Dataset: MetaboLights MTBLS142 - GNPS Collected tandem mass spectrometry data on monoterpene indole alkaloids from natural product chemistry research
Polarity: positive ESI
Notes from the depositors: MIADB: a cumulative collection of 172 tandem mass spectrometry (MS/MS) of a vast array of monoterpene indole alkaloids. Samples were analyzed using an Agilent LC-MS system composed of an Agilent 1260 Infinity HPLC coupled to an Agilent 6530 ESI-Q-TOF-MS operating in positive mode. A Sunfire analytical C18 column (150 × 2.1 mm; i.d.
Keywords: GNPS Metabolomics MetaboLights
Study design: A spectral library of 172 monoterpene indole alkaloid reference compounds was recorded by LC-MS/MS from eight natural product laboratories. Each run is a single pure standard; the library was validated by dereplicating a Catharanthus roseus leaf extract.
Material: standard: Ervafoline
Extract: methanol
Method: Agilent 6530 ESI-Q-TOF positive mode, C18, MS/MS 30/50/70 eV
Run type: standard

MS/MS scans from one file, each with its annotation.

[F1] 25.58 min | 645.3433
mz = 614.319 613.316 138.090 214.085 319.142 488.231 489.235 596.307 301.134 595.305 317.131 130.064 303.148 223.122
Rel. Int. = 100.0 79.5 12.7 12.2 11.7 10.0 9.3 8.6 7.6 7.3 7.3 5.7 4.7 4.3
annotation = - [C39H41N4O3+] - [C13H12NO2+] - [C32H30N3O2+] - - [C20H17N2O+] [C39H39N4O2+] - [C9H8N+] [C20H19N2O+] [C15H15N2+]
Annotation: Neutral formula C40H44N4O4 ([M+H]+); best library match Ervafoline, SMILES CCC12CC34CC(C(=O)OC)C5=Nc6ccccc6C56CCN3C1C1CC3(CC)C5OC5CN5CCC7(c8ccccc8N(C64)C17O2)C53. Stereochemistry is not determined.

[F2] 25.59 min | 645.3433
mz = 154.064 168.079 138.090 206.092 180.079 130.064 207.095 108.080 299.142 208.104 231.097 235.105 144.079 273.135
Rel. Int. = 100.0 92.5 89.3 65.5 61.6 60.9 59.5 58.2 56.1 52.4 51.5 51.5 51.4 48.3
annotation = [C11H8N+] [C12H10N+] [C8H12NO+] [C10H12N3O2+] [C13H10N+] [C9H8N+] - [C7H10N+] - - - - [C10H10N+] [C14H17N4O2+]
Annotation: Level 2: Ervafoline | C40H44N4O4 | [M+H]+ | CCC12CC34CC(C(=O)OC)C5=Nc6ccccc6C56CCN3C1C1CC3(CC)C5OC5CN5CCC7(c8ccccc8N(C64)C17O2)C53 Isomers are not excluded.
